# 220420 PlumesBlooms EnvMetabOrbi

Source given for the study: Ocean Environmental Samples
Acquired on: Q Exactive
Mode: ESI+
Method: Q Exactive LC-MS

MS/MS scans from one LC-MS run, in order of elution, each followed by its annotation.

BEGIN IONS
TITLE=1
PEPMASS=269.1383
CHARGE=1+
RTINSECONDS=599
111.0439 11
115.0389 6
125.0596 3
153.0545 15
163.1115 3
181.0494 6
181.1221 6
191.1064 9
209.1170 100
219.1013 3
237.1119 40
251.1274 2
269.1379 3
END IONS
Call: Ion formula C14H21O5+; adduct and structure open. (p = 1.00).
Peaks: 269.1379: C14H21O5+ precursor; 237.1119: C13H17O4+ (loss of CH4O); 209.1170: C12H17O3+ (loss of C2H4O2); 191.1064: C12H15O2+ (loss of C2H6O3); 181.1221: C11H17O2+ (loss of C3H4O3); 181.0494: C9H9O4+ (loss of C5H12O); 153.0545: C8H9O3+; 115.0389: C5H7O3+; 111.0439: C6H7O2+

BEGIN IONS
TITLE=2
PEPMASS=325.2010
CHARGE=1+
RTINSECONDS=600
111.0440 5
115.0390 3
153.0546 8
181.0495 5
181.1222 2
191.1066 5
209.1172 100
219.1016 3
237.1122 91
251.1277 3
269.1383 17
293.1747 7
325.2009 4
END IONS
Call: Tentative composition C18H29O5+. (p = 0.84).
Peaks: 325.2009: C18H29O5+ precursor; 293.1747: C17H25O4+ (loss of CH4O); 269.1383: C14H21O5+ (loss of C4H8); 237.1122: C13H17O4+ (loss of C5H12O); 209.1172: C12H17O3+; 191.1066: C12H15O2+; 181.0495: C9H9O4+; 153.0546: C8H9O3+; 111.0440: C6H7O2+

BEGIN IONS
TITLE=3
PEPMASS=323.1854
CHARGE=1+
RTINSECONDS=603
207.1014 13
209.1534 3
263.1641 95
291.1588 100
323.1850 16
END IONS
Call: Ion formula C18H27O5+; adduct and structure open. (p = 1.00).
Peaks: 323.1850: C18H27O5+ precursor; 291.1588: C17H23O4+ (loss of CH4O); 263.1641: C16H23O3+ (loss of C2H4O2); 207.1014: C12H15O3+

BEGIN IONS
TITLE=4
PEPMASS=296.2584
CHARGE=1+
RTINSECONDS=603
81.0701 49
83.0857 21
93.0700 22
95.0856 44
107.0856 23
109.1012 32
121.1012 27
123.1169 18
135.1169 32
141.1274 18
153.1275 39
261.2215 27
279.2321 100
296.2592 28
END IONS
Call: Ion formula C18H34NO2+; adduct and structure open. (p = 1.00).
Peaks: 296.2592: C18H34NO2+ precursor; 279.2321: C18H31O2+ (loss of NH3); 261.2215: C18H29O+ (loss of H2O + NH3); 153.1275: C10H17O+; 141.1274: C9H17O+; 135.1169: C10H15+; 123.1169: C9H15+; 121.1012: C9H13+; 109.1012: C8H13+; 107.0856: C8H11+; 95.0856: C7H11+; 93.0700: C7H9+; 83.0857: C6H11+; 81.0701: C6H9+

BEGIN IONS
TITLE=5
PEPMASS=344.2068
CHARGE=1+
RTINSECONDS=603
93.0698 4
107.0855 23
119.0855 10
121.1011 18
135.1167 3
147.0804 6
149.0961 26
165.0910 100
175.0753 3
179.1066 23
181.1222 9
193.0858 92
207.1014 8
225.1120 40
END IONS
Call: C17H30NO6+; most likely C17H26O6 as [M+NH4]+. No structure assigned. (p = 0.98).
Peaks: 225.1120: C12H17O4+; 181.1222: C11H17O2+; 179.1066: C11H15O2+; 165.0910: C10H13O2+; 149.0961: C10H13O+; 147.0804: C10H11O+; 121.1011: C9H13+; 119.0855: C9H11+; 107.0855: C8H11+

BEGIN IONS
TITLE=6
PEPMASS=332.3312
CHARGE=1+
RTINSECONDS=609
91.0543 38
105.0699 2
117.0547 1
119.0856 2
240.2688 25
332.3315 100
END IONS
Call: Benzyl-dimethyl-tetradecylammonium, CCCCCCCCCCCCCC[N+](C)(C)Cc1ccccc1 or a close isomer (C23H42N, [M]+). Class: Benzene and substituted derivatives. (p = 0.98).
Peaks: 332.3315: C23H42N+ precursor; 240.2688: C16H34N+ (loss of C7H8); 119.0856: C9H11+; 105.0699: C8H9+; 91.0543: C7H7+
Ranked candidates for C23H42N [M]+: 98% Benzyl-dimethyl-tetradecylammonium, CCCCCCCCCCCCCC[N+](C)(C)Cc1ccccc1; 2% not listed

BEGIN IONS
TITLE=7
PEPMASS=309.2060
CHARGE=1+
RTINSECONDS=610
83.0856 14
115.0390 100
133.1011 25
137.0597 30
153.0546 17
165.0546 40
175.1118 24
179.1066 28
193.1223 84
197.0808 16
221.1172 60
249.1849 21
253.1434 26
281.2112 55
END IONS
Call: Ion formula C18H29O4+; adduct and structure open. (p = 1.00).
Peaks: 281.2112: C17H29O3+ (loss of CO); 253.1434: C14H21O4+ (loss of C4H8); 249.1849: C16H25O2+ (loss of C2H4O2); 221.1172: C13H17O3+ (loss of C5H12O); 197.0808: C10H13O4+; 193.1223: C12H17O2+; 179.1066: C11H15O2+; 175.1118: C12H15O+; 165.0546: C9H9O3+; 153.0546: C8H9O3+; 137.0597: C8H9O2+; 133.1011: C10H13+; 115.0390: C5H7O3+; 83.0856: C6H11+

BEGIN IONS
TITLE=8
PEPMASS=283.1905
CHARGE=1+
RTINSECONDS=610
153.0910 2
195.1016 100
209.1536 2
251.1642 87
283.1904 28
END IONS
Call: C16H27O4+; most likely C16H26O4 as [M+H]+. No structure assigned. (p = 0.96).
Peaks: 283.1904: C16H27O4+ precursor; 251.1642: C15H23O3+ (loss of CH4O); 195.1016: C11H15O3+ (loss of C5H12O)

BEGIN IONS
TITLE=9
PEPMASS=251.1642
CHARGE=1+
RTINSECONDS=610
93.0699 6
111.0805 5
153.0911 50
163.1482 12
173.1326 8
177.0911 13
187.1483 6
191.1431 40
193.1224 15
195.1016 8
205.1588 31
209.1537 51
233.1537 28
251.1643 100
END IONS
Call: Ion formula C15H23O3+; adduct and structure open. (p = 1.00).
Peaks: 251.1643: C15H23O3+ precursor; 233.1537: C15H21O2+ (loss of H2O); 209.1537: C13H21O2+ (loss of C2H2O); 205.1588: C14H21O+ (loss of CH2O2); 195.1016: C11H15O3+ (loss of C4H8); 193.1224: C12H17O2+ (loss of C3H6O); 191.1431: C13H19O+ (loss of C2H4O2); 187.1483: C14H19+ (loss of CH2O2 + H2O); 177.0911: C11H13O2+ (loss of C4H10O); 173.1326: C13H17+ (loss of C2H6O3); 163.1482: C12H19+ (loss of C3H4O3); 153.0911: C9H13O2+ (loss of C6H10O); 111.0805: C7H11O+; 93.0699: C7H9+

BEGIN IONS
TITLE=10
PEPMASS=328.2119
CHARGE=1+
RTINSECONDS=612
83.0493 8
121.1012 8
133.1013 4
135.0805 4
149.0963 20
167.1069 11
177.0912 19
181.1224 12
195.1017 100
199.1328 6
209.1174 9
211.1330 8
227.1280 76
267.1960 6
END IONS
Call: Ion formula C17H30NO5+; adduct and structure open. (p = 0.95).
Peaks: 267.1960: C16H27O3+ (loss of CH3NO2); 227.1280: C12H19O4+; 211.1330: C12H19O3+; 209.1174: C12H17O3+; 199.1328: C11H19O3+; 195.1017: C11H15O3+; 181.1224: C11H17O2+; 177.0912: C11H13O2+; 167.1069: C10H15O2+; 149.0963: C10H13O+; 135.0805: C9H11O+; 121.1012: C9H13+; 83.0493: C5H7O+

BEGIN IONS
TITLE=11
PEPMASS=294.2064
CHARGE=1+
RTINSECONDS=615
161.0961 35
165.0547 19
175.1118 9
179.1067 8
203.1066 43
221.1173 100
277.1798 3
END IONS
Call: Ion formula C17H28NO3+; adduct and structure open. Class: Benzene and substituted derivatives. (p = 1.00).
Peaks: 221.1173: C13H17O3+ (loss of C4H11N); 179.1067: C11H15O2+; 175.1118: C12H15O+; 165.0547: C9H9O3+; 161.0961: C11H13O+

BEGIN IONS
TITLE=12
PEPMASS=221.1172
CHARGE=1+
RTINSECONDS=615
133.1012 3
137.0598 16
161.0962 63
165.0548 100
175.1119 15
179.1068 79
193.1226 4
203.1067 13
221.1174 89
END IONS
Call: Ion formula C13H17O3+; adduct and structure open. (p = 1.00).
Peaks: 221.1174: C13H17O3+ precursor; 203.1067: C13H15O2+ (loss of H2O); 193.1226: C12H17O2+ (loss of CO); 179.1068: C11H15O2+ (loss of C2H2O); 175.1119: C12H15O+ (loss of CH2O2); 165.0548: C9H9O3+ (loss of C4H8); 161.0962: C11H13O+ (loss of C2H4O2); 137.0598: C8H9O2+ (loss of C5H8O)

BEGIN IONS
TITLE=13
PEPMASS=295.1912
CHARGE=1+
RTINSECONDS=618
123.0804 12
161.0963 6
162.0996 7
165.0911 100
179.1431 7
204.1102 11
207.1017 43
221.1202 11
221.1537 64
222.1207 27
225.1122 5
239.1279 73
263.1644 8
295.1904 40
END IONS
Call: C17H27O4+; most likely C17H26O4 as [M+H]+. No structure assigned. (p = 0.93).
Peaks: 295.1904: C17H27O4+ precursor; 263.1644: C16H23O3+ (loss of CH4O); 239.1279: C13H19O4+ (loss of C4H8); 225.1122: C12H17O4+ (loss of C5H10); 221.1537: C14H21O2+ (loss of C3H6O2); 207.1017: C12H15O3+ (loss of C5H12O); 179.1431: C12H19O+; 165.0911: C10H13O2+; 161.0963: C11H13O+; 123.0804: C8H11O+

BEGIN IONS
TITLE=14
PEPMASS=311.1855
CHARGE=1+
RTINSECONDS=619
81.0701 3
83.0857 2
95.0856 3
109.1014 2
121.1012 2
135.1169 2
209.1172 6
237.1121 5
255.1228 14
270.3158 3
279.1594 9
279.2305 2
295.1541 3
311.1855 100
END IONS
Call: Tentative composition C17H27O5+. (p = 0.57).
Peaks: 311.1855: C17H27O5+ precursor; 295.1541: C16H23O5+ (loss of CH4); 279.1594: C16H23O4+ (loss of CH4O); 255.1228: C13H19O5+ (loss of C4H8); 237.1121: C13H17O4+ (loss of C4H10O); 209.1172: C12H17O3+; 135.1169: C10H15+; 121.1012: C9H13+; 109.1014: C8H13+; 95.0856: C7H11+; 83.0857: C6H11+; 81.0701: C6H9+

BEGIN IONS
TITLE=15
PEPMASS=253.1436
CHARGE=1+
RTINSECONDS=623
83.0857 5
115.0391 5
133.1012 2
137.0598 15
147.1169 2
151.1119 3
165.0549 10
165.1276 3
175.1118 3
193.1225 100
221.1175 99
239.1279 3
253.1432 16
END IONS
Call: Ion formula C14H21O4+; adduct and structure open. (p = 1.00).
Peaks: 253.1432: C14H21O4+ precursor; 221.1175: C13H17O3+ (loss of CH4O); 193.1225: C12H17O2+ (loss of C2H4O2); 165.0549: C9H9O3+ (loss of C5H12O); 137.0598: C8H9O2+; 115.0391: C5H7O3+; 83.0857: C6H11+

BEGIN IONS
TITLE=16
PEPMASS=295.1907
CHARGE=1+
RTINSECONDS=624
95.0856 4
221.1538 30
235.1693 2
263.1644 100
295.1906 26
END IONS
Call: C17H27O4+; most likely C17H26O4 as [M+H]+. No structure assigned. (p = 0.90).
Peaks: 295.1906: C17H27O4+ precursor; 263.1644: C16H23O3+ (loss of CH4O); 221.1538: C14H21O2+ (loss of C3H6O2); 95.0856: C7H11+

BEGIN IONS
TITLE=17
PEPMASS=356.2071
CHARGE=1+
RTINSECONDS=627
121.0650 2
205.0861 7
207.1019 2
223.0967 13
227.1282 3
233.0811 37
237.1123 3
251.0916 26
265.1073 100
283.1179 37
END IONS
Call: Unassigned.

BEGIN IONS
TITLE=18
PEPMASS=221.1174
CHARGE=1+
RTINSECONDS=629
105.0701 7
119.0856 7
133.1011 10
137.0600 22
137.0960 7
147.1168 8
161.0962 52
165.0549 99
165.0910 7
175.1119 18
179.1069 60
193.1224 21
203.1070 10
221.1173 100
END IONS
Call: Ion formula C13H17O3+; adduct and structure open. May be an in-source fragment. (p = 1.00).
Peaks: 221.1173: C13H17O3+ precursor; 203.1070: C13H15O2+ (loss of H2O); 193.1224: C12H17O2+ (loss of CO); 179.1069: C11H15O2+ (loss of C2H2O); 175.1119: C12H15O+ (loss of CH2O2); 165.0910: C10H13O2+ (loss of C3H4O); 165.0549: C9H9O3+ (loss of C4H8); 161.0962: C11H13O+ (loss of C2H4O2); 147.1168: C11H15+ (loss of C2H2O3); 137.0960: C9H13O+ (loss of C4H4O2); 137.0600: C8H9O2+ (loss of C5H8O); 133.1011: C10H13+ (loss of C3H4O3); 119.0856: C9H11+; 105.0701: C8H9+

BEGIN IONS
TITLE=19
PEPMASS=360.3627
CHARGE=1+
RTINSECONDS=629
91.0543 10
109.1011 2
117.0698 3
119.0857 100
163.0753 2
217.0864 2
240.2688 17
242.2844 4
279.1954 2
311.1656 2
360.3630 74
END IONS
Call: Ion formula C25H46N+; adduct and structure open. Class: Benzene and substituted derivatives. (p = 1.00).
Peaks: 360.3630: C25H46N+ precursor; 240.2688: C16H34N+; 119.0857: C9H11+; 91.0543: C7H7+

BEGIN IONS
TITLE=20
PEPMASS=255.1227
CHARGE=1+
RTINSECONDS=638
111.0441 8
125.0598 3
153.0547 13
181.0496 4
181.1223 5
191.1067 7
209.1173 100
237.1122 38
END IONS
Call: Ion formula C13H19O5+; adduct and structure open. (p = 1.00).
Peaks: 237.1122: C13H17O4+ (loss of H2O); 209.1173: C12H17O3+ (loss of CH2O2); 191.1067: C12H15O2+ (loss of CH2O2 + H2O); 181.1223: C11H17O2+ (loss of C2H2O3); 153.0547: C8H9O3+; 111.0441: C6H7O2+
